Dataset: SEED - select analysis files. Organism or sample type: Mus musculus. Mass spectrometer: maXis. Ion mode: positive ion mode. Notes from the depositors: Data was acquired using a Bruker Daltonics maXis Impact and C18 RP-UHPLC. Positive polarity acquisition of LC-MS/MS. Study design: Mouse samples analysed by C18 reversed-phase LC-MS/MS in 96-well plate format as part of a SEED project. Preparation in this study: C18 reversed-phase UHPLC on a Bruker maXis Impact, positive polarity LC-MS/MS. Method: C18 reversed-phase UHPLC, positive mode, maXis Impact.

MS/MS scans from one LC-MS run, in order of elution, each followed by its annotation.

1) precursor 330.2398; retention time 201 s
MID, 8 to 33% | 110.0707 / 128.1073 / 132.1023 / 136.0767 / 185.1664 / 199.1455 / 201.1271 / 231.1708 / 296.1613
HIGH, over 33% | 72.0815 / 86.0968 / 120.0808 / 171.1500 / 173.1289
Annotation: C16H32N3O4+; most likely C16H31N3O4 as [M+H]+. No structure assigned.
Assigned peaks: m/z 72.0815 C4H10N+ | m/z 86.0968 C5H12N+ | m/z 110.0707 C5H8N3+ | m/z 128.1073 C7H14NO+ | m/z 132.1023 C6H14NO2+ | m/z 136.0767 C8H10NO+ | m/z 171.1500 C9H19N2O+ | m/z 173.1289 C8H17N2O2+ | m/z 199.1455 C10H19N2O2+ | m/z 201.1271 C14H17O+ | m/z 231.1708 C11H23N2O3+ (C5H9NO lost)
Structure candidates for C16H31N3O4 [M+H]+, most likely first: Val-Val-Ile, CCC(C)C(NC(=O)C(NC(=O)C(N)C(C)C)C(C)C)C(=O)O: 30% | Val-Val-Leu, CC(C)CC(NC(=O)C(NC(=O)C(N)C(C)C)C(C)C)C(=O)O: 9% | not listed: 61%

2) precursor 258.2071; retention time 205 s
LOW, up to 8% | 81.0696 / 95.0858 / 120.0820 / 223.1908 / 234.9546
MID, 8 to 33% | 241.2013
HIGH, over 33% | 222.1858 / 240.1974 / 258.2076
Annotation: C14H28NO3+; most likely C14H27NO3 as [M+H]+. No structure assigned.
Assigned peaks: m/z 81.0696 C6H9+ | m/z 95.0858 C7H11+ | m/z 222.1858 C14H24NO+ (2 H2O lost) | m/z 240.1974 C14H26NO2+ (H2O lost) | m/z 258.2076 precursor
Structure candidates for C14H27NO3 [M+H]+, most likely first: CC1NC(CCCCCCCC(=O)O)CCC1O: 21% | not listed: 79%

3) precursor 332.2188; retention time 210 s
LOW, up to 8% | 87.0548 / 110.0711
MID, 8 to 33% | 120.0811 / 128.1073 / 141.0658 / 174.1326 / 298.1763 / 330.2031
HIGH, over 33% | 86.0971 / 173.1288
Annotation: C15H30N3O5+; most likely C15H29N3O5 as [M+H]+. No structure assigned.
Assigned peaks: m/z 86.0971 C5H12N+ | m/z 87.0548 C3H7N2O+ | m/z 110.0711 C5H8N3+ | m/z 128.1073 C7H14NO+ | m/z 141.0658 C6H9N2O2+ | m/z 173.1288 C8H17N2O2+ | m/z 298.1763 C14H24N3O4+ (CH6O lost)
Structure candidates for C15H29N3O5 [M+H]+, most likely first: Ser-Leu-Leu, CC(C)CC(NC(=O)C(CC(C)C)NC(=O)C(N)CO)C(=O)O: 8% | Ser-Leu-Ile, CCC(C)C(NC(=O)C(CC(C)C)NC(=O)C(N)CO)C(=O)O: 5% | Ser-Ile-Ile, CCC(C)C(NC(=O)C(NC(=O)C(N)CO)C(C)CC)C(=O)O: 5% | Ser-Ile-Leu, CCC(C)C(NC(=O)C(N)CO)C(=O)NC(CC(C)C)C(=O)O: 4% | not listed: 78%

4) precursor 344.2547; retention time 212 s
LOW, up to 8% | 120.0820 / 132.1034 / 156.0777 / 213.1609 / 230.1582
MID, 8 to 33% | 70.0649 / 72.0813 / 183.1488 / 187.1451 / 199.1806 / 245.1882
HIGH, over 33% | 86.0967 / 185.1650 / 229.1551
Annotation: C17H34N3O4+; most likely C17H33N3O4 as [M+H]+. No structure assigned.
Assigned peaks: m/z 70.0649 C4H8N+ | m/z 72.0813 C4H10N+ | m/z 86.0967 C5H12N+ | m/z 156.0777 C6H10N3O2+ | m/z 183.1488 C10H19N2O+ | m/z 185.1650 C10H21N2O+ | m/z 187.1451 C9H19N2O2+ | m/z 199.1806 C11H23N2O+ | m/z 213.1609 C11H21N2O2+ | m/z 229.1551 C11H21N2O3+ | m/z 245.1882 C15H23N3+•

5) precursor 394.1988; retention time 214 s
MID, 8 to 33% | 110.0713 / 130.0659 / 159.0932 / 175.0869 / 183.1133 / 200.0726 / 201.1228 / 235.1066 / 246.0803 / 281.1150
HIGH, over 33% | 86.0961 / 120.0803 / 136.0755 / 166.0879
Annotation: C19H28N3O6+; most likely C19H27N3O6 as [M+H]+. No structure assigned.
Assigned peaks: m/z 86.0961 C5H12N+ | m/z 110.0713 C5H8N3+ | m/z 130.0659 C9H8N+ | m/z 136.0755 C8H10NO+ | m/z 175.0869 C10H11N2O+ | m/z 183.1133 C9H15N2O2+ | m/z 201.1228 C9H17N2O3+ | m/z 246.0803 C16H10N2O+• | m/z 281.1150 C13H17N2O5+
Structure candidates for C19H27N3O6 [M+H]+, most likely first: Leu-Asp-Phe, CC(C)CC(N)C(=O)NC(CC(=O)O)C(=O)NC(Cc1ccccc1)C(=O)O: 43% | Ile-Asp-Phe, CCC(C)C(N)C(=O)NC(CC(=O)O)C(=O)NC(Cc1ccccc1)C(=O)O: 6% | Asp-Leu-Phe, CC(C)CC(NC(=O)C(N)CC(=O)O)C(=O)NC(Cc1ccccc1)C(=O)O: 3% | Leu-Phe-Asp, CC(C)CC(N)C(=O)NC(Cc1ccccc1)C(=O)NC(CC(=O)O)C(=O)O: 3% | not listed: 45%

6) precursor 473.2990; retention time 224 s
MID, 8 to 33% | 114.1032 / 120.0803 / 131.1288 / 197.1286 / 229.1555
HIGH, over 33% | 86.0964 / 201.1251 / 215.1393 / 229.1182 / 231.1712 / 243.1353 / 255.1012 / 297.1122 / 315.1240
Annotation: C22H41N4O7+; most likely C22H40N4O7 as [M+H]+. No structure assigned.
Assigned peaks: m/z 86.0964 C5H12N+ | m/z 114.1032 C5H12N3+ | m/z 131.1288 C5H15N4+ | m/z 197.1286 C10H17N2O2+ | m/z 215.1393 C10H19N2O3+ | m/z 229.1182 C10H17N2O4+ | m/z 229.1555 C11H21N2O3+ | m/z 231.1712 C11H23N2O3+ | m/z 243.1353 C11H19N2O4+ | m/z 255.1012 C16H15O3+

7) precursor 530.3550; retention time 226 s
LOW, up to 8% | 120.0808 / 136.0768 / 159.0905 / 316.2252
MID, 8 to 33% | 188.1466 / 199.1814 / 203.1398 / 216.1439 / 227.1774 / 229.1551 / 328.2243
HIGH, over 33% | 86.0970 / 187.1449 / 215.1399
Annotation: C25H48N5O7+; most likely C25H47N5O7 as [M+H]+. No structure assigned.
Assigned peaks: m/z 86.0970 C5H12N+ | m/z 136.0768 C8H10NO+ | m/z 187.1449 C9H19N2O2+ | m/z 199.1814 C11H23N2O+ | m/z 203.1398 C9H19N2O3+ | m/z 215.1399 C10H19N2O3+ | m/z 229.1551 C11H21N2O3+ | m/z 328.2243 C16H30N3O4+

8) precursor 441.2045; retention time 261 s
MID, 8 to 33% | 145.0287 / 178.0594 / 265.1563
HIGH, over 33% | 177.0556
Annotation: [M+H]+ of Diferuloyl putrescine (C24H28N2O6); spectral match. COc1cc(C=CC(=O)NCCCCNC(=O)C=Cc2ccc(O)c(OC)c2)ccc1O No standard was run, so an isomer is possible.
Assigned peaks: m/z 145.0287 C9H5O2+ | m/z 177.0556 C10H9O3+ feruloyl acylium | m/z 265.1563 C14H21N2O3+ (*NCCCCNC(=O)C=Cc1ccc(O)c(OC)c1)

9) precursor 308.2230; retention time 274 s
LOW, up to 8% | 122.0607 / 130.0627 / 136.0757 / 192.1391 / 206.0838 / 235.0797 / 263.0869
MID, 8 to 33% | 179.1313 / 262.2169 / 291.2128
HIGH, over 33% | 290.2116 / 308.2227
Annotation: C18H30NO3+; most likely C18H29NO3 as [M+H]+. No structure assigned.
Assigned peaks: m/z 122.0607 C7H8NO+ | m/z 136.0757 C8H10NO+ | m/z 179.1313 C11H17NO+• | m/z 192.1391 C12H18NO+ | m/z 262.2169 C17H28NO+ (CH2O2 lost) | m/z 290.2116 C18H28NO2+ (H2O lost) | m/z 308.2227 precursor

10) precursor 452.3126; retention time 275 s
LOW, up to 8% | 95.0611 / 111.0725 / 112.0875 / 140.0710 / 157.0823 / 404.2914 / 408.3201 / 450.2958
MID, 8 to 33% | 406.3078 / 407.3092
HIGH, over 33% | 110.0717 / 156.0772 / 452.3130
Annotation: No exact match. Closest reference: FA 18:2 amide of histidine ([M+H]+ 418.3064), shifted by +34.0055 (+H2O2). 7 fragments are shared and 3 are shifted. Formula C24H41N3O5, [M+H]+. Probably two hydroxyls across a double bond; the site is not known. The scaffold is a hypothesis.
Assigned peaks: m/z 95.0611 C5H7N2+ | m/z 110.0717 C5H8N3+ | m/z 112.0875 C5H10N3+ | m/z 156.0772 C6H10N3O2+ | m/z 406.3078 C23H40N3O3+ (CH2O2 lost) | m/z 452.3130 precursor

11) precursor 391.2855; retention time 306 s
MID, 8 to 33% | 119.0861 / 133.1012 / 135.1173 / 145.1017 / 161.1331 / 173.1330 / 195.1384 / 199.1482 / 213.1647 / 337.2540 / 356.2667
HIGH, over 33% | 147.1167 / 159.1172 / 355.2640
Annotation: C24H39O4+; most likely C24H38O4 as [M+H]+. No structure assigned.
Assigned peaks: m/z 119.0861 C9H11+ | m/z 133.1012 C10H13+ | m/z 135.1173 C10H15+ | m/z 145.1017 C11H13+ | m/z 147.1167 C11H15+ | m/z 159.1172 C12H15+ | m/z 161.1331 C12H17+ | m/z 173.1330 C13H17+ | m/z 195.1384 C12H19O2+ | m/z 199.1482 C15H19+ | m/z 213.1647 C16H21+ | m/z 337.2540 C24H33O+ (3 H2O lost) | m/z 355.2640 C24H35O2+ (2 H2O lost)
Structure candidates, most likely first: CC(CCC(=O)O)C1CCC2C3CC(=O)C4CC(O)CCC4(C)C3CCC12C as [M+H]+: 16% | 3beta,7beta-Dihydroxychol-5-en-24-oic Acid, CC(CCC(=O)O)C1CCC2C3C(O)C=C4CC(O)CCC4(C)C3CCC12C as [M+H]+: 6% | Muricholic acid, CC(CCC(=O)O)C1CCC2C3C(O)C(O)C4CC(O)CCC4(C)C3CCC12C as [M+H-H2O]+: 4% | 12alpha-hydroxy-3-oxo-5beta-cholan-24-oate, CC(CCC(=O)O)C1CCC2C3CCC4CC(=O)CCC4(C)C3CC(O)C12C as [M+H]+: 4% | not listed: 70%

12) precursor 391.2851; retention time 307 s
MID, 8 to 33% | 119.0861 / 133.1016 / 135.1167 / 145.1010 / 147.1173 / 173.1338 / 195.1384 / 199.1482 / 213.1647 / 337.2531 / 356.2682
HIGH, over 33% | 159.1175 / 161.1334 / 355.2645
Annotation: C24H39O4+; most likely C24H38O4 as [M+H]+. No structure assigned.
Assigned peaks: m/z 119.0861 C9H11+ | m/z 133.1016 C10H13+ | m/z 135.1167 C10H15+ | m/z 145.1010 C11H13+ | m/z 147.1173 C11H15+ | m/z 159.1175 C12H15+ | m/z 161.1334 C12H17+ | m/z 173.1338 C13H17+ | m/z 195.1384 C12H19O2+ | m/z 199.1482 C15H19+ | m/z 213.1647 C16H21+ | m/z 337.2531 C24H33O+ (3 H2O lost) | m/z 355.2645 C24H35O2+ (2 H2O lost)
Structure candidates, most likely first: CC(CCC(=O)O)C1CCC2C3CC(=O)C4CC(O)CCC4(C)C3CCC12C as [M+H]+: 16% | 3beta,7beta-Dihydroxychol-5-en-24-oic Acid, CC(CCC(=O)O)C1CCC2C3C(O)C=C4CC(O)CCC4(C)C3CCC12C as [M+H]+: 6% | Muricholic acid, CC(CCC(=O)O)C1CCC2C3C(O)C(O)C4CC(O)CCC4(C)C3CCC12C as [M+H-H2O]+: 4% | 12alpha-hydroxy-3-oxo-5beta-cholan-24-oate, CC(CCC(=O)O)C1CCC2C3CCC4CC(=O)CCC4(C)C3CC(O)C12C as [M+H]+: 4% | not listed: 70%

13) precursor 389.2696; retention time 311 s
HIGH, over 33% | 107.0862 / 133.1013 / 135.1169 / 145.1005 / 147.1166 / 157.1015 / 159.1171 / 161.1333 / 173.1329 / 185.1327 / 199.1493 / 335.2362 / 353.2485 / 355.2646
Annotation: Composition C24H37O4+; not identified further.
Assigned peaks: m/z 107.0862 C8H11+ | m/z 133.1013 C10H13+ | m/z 135.1169 C10H15+ | m/z 145.1005 C11H13+ | m/z 147.1166 C11H15+ | m/z 157.1015 C12H13+ | m/z 159.1171 C12H15+ | m/z 161.1333 C12H17+ | m/z 173.1329 C13H17+ | m/z 185.1327 C14H17+ | m/z 199.1493 C15H19+ | m/z 335.2362 C24H31O+ (3 H2O lost) | m/z 353.2485 C24H33O2+ (2 H2O lost)

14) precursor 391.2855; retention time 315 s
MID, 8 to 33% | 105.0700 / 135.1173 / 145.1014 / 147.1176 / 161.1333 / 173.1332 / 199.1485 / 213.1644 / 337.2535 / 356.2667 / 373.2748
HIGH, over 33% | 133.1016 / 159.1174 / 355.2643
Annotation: Composition C24H39O4+; not identified further.
Assigned peaks: m/z 105.0700 C8H9+ | m/z 133.1016 C10H13+ | m/z 135.1173 C10H15+ | m/z 145.1014 C11H13+ | m/z 147.1176 C11H15+ | m/z 159.1174 C12H15+ | m/z 161.1333 C12H17+ | m/z 173.1332 C13H17+ | m/z 199.1485 C15H19+ | m/z 213.1644 C16H21+ | m/z 337.2535 C24H33O+ (3 H2O lost) | m/z 355.2643 C24H35O2+ (2 H2O lost) | m/z 373.2748 C24H37O3+ (H2O lost)

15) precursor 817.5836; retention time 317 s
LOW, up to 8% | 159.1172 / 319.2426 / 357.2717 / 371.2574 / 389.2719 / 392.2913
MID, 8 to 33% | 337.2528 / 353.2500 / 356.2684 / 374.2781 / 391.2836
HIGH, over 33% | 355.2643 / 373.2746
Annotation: Composition C48H81O10+; not identified further. Class: Steroids and steroid derivatives.
Assigned peaks: m/z 159.1172 C12H15+ | m/z 319.2426 C24H31+ | m/z 337.2528 C24H33O+ | m/z 353.2500 C24H33O2+ | m/z 355.2643 C24H35O2+ | m/z 371.2574 C24H35O3+ | m/z 373.2746 C24H37O3+ | m/z 391.2836 C24H39O4+
Structure candidates for C24H40O5 [2M+H]+, most likely first: cholic acid, CC(CCC(=O)O)C1CCC2C3C(O)CC4CC(O)CCC4(C)C3CC(O)C12C: 30% | not listed: 70%

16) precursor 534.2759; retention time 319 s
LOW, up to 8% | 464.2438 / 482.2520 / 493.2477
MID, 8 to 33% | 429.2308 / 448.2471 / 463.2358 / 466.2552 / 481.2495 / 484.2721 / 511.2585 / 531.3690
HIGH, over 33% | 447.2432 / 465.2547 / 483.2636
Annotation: Unknown.

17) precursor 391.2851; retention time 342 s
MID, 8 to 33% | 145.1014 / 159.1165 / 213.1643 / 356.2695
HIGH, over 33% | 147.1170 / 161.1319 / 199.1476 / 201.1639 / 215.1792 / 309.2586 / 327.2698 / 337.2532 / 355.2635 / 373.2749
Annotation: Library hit: 12-Ketolithocholic acid; C24H38O4; [M+H]+; CC(CCC(=O)O)C1CCC2C3CCC4CC(O)CCC4(C)C3CC(=O)C12C.
Assigned peaks: m/z 145.1014 C11H13+ | m/z 147.1170 C11H15+ | m/z 159.1165 C12H15+ | m/z 161.1319 C12H17+ | m/z 199.1476 C15H19+ | m/z 201.1639 C15H21+ | m/z 213.1643 C16H21+ | m/z 215.1792 C16H23+ | m/z 309.2586 C23H33+ (CH6O4 lost) | m/z 327.2698 C23H35O+ (CH2O2 + H2O lost) | m/z 337.2532 C24H33O+ (3 H2O lost) | m/z 355.2635 C24H35O2+ (2 H2O lost) | m/z 373.2749 C24H37O3+ (H2O lost)

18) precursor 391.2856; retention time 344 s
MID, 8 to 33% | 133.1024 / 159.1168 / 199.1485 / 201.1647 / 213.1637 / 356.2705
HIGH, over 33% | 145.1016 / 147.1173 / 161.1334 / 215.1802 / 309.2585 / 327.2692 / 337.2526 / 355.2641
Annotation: Level 2: 12-Ketolithocholic acid | C24H38O4 | [M+H]+ | CC(CCC(=O)O)C1CCC2C3CCC4CC(O)CCC4(C)C3CC(=O)C12C.
Assigned peaks: m/z 133.1024 C10H13+ | m/z 145.1016 C11H13+ | m/z 147.1173 C11H15+ | m/z 159.1168 C12H15+ | m/z 161.1334 C12H17+ | m/z 199.1485 C15H19+ | m/z 201.1647 C15H21+ | m/z 213.1637 C16H21+ | m/z 215.1802 C16H23+ | m/z 309.2585 C23H33+ (CH6O4 lost) | m/z 327.2692 C23H35O+ (CH2O2 + H2O lost) | m/z 337.2526 C24H33O+ (3 H2O lost) | m/z 355.2641 C24H35O2+ (2 H2O lost) | m/z 356.2705 C24H36O2+•

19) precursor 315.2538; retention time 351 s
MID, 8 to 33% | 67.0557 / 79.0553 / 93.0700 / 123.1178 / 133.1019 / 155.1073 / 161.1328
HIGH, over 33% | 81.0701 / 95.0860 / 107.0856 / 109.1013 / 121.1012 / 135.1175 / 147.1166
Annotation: C18H35O4+; most likely C18H34O4 as [M+H]+. No structure assigned.
Assigned peaks: m/z 79.0553 C6H7+ | m/z 81.0701 C6H9+ | m/z 93.0700 C7H9+ | m/z 95.0860 C7H11+ | m/z 107.0856 C8H11+ | m/z 109.1013 C8H13+ | m/z 121.1012 C9H13+ | m/z 123.1178 C9H15+ | m/z 133.1019 C10H13+ | m/z 135.1175 C10H15+ | m/z 147.1166 C11H15+ | m/z 155.1073 C9H15O2+ | m/z 161.1328 C12H17+
Structure candidates for C18H34O4 [M+H]+, most likely first: 18-hydroxy-(9,10)-epoxy-octadecanoate, O=C(O)CCCCCCCC1OC1CCCCCCCCO: 11% | not listed: 89%

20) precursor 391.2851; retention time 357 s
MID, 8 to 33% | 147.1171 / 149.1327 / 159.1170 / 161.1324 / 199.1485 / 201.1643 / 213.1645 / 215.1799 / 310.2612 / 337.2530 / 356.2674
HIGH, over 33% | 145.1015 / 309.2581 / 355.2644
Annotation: Level 2: 12-Ketolithocholic acid | C24H38O4 | [M+H]+ | CC(CCC(=O)O)C1CCC2C3CCC4CC(O)CCC4(C)C3CC(=O)C12C.
Assigned peaks: m/z 145.1015 C11H13+ | m/z 147.1171 C11H15+ | m/z 149.1327 C11H17+ | m/z 159.1170 C12H15+ | m/z 161.1324 C12H17+ | m/z 199.1485 C15H19+ | m/z 201.1643 C15H21+ | m/z 213.1645 C16H21+ | m/z 215.1799 C16H23+ | m/z 309.2581 C23H33+ (CH6O4 lost) | m/z 337.2530 C24H33O+ (3 H2O lost) | m/z 355.2644 C24H35O2+ (2 H2O lost)

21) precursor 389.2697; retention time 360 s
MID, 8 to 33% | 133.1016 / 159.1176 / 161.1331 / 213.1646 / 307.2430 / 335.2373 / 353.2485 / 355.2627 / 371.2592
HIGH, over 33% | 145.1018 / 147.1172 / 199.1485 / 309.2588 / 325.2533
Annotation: Composition C24H37O4+; not identified further. Class: Steroids and steroid derivatives.
Assigned peaks: m/z 133.1016 C10H13+ | m/z 145.1018 C11H13+ | m/z 147.1172 C11H15+ | m/z 159.1176 C12H15+ | m/z 161.1331 C12H17+ | m/z 199.1485 C15H19+ | m/z 213.1646 C16H21+ | m/z 307.2430 C23H31+ (CH6O4 lost) | m/z 309.2588 C23H33+ (CH4O4 lost) | m/z 325.2533 C23H33O+ (CH2O2 + H2O lost) | m/z 335.2373 C24H31O+ (3 H2O lost) | m/z 353.2485 C24H33O2+ (2 H2O lost) | m/z 371.2592 C24H35O3+ (H2O lost)

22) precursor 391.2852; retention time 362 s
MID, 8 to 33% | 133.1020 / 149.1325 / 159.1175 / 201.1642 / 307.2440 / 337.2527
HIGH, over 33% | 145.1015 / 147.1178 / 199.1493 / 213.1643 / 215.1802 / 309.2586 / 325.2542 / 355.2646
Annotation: Level 3: C24H38O4 | [M+H]+ | 12-Ketolithocholic acid or isomer | CC(CCC(=O)O)C1CCC2C3CCC4CC(O)CCC4(C)C3CC(=O)C12C.
Assigned peaks: m/z 133.1020 C10H13+ | m/z 145.1015 C11H13+ | m/z 147.1178 C11H15+ | m/z 149.1325 C11H17+ | m/z 159.1175 C12H15+ | m/z 199.1493 C15H19+ | m/z 201.1642 C15H21+ | m/z 213.1643 C16H21+ | m/z 215.1802 C16H23+ | m/z 309.2586 C23H33+ (CH6O4 lost) | m/z 337.2527 C24H33O+ (3 H2O lost) | m/z 355.2646 C24H35O2+ (2 H2O lost)

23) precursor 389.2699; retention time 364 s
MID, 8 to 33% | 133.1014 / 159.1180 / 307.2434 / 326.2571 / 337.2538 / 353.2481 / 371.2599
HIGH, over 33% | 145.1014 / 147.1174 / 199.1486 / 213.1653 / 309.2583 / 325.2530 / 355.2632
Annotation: Composition C24H37O4+; not identified further. Class: Steroids and steroid derivatives.
Assigned peaks: m/z 133.1014 C10H13+ | m/z 145.1014 C11H13+ | m/z 147.1174 C11H15+ | m/z 159.1180 C12H15+ | m/z 199.1486 C15H19+ | m/z 213.1653 C16H21+ | m/z 307.2434 C23H31+ (CH6O4 lost) | m/z 309.2583 C23H33+ (CH4O4 lost) | m/z 325.2530 C23H33O+ (CH2O2 + H2O lost) | m/z 353.2481 C24H33O2+ (2 H2O lost) | m/z 371.2599 C24H35O3+ (H2O lost)

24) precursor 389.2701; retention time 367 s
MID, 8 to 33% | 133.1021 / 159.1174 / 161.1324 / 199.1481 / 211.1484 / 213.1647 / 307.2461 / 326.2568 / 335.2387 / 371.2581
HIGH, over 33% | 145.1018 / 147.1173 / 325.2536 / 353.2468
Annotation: Composition C24H37O4+; not identified further. Class: Steroids and steroid derivatives.
Assigned peaks: m/z 133.1021 C10H13+ | m/z 145.1018 C11H13+ | m/z 147.1173 C11H15+ | m/z 159.1174 C12H15+ | m/z 161.1324 C12H17+ | m/z 199.1481 C15H19+ | m/z 211.1484 C16H19+ | m/z 213.1647 C16H21+ | m/z 325.2536 C23H33O+ (CH2O2 + H2O lost) | m/z 335.2387 C24H31O+ (3 H2O lost) | m/z 353.2468 C24H33O2+ (2 H2O lost) | m/z 371.2581 C24H35O3+ (H2O lost)

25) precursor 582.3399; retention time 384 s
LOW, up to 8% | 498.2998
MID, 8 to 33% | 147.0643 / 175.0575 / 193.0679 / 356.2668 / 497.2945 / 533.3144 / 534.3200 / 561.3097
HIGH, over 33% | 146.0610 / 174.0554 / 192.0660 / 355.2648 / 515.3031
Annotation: No annotation.

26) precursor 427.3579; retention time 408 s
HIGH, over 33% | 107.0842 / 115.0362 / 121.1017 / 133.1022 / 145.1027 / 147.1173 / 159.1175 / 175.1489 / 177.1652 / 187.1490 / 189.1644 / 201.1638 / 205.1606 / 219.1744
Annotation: Composition C29H47O2+; not identified further.
Assigned peaks: m/z 121.1017 C9H13+ | m/z 133.1022 C10H13+ | m/z 147.1173 C11H15+ | m/z 159.1175 C12H15+ | m/z 175.1489 C13H19+ | m/z 187.1490 C14H19+ | m/z 189.1644 C14H21+ | m/z 201.1638 C15H21+ | m/z 219.1744 C15H23O+

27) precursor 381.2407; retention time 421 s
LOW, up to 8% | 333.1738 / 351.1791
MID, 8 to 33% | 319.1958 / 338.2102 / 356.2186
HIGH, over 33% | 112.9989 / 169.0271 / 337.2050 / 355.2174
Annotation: Not annotated.

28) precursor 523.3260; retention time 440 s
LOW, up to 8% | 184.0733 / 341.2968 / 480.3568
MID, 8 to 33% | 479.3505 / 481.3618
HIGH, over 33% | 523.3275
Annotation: Unknown.

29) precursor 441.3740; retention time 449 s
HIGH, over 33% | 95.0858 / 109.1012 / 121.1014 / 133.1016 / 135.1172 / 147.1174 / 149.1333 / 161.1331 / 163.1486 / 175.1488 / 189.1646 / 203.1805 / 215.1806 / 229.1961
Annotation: [M+H]+ of Soyaspongenol C (C30H48O2); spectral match. OCC1(C)C(O)CCC2(C)C1CCC1(C)C2CC=C2C3CC(C)(C)C=CC3(C)CCC21C Regioisomers cannot be ruled out by MS2.
Assigned peaks: m/z 95.0858 C7H11+ | m/z 109.1012 C8H13+ | m/z 121.1014 C9H13+ | m/z 133.1016 C10H13+ | m/z 135.1172 C10H15+ | m/z 147.1174 C11H15+ | m/z 149.1333 C11H17+ | m/z 161.1331 C12H17+ | m/z 163.1486 C12H19+ | m/z 175.1488 C13H19+ | m/z 189.1646 C14H21+ | m/z 203.1805 C15H23+ | m/z 215.1806 C16H23+ | m/z 229.1961 C17H25+

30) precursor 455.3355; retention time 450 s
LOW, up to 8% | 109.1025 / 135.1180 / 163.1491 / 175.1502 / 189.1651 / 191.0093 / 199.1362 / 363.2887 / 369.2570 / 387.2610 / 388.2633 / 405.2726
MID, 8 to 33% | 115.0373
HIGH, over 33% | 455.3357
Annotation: C24H48NaO6+; most likely C24H48O6 as [M+Na]+. No structure assigned.
Assigned peaks: m/z 115.0373 C3H8NaO3+ | m/z 135.1180 C10H15+ | m/z 163.1491 C12H19+ | m/z 189.1651 C14H21+ | m/z 455.3357 precursor
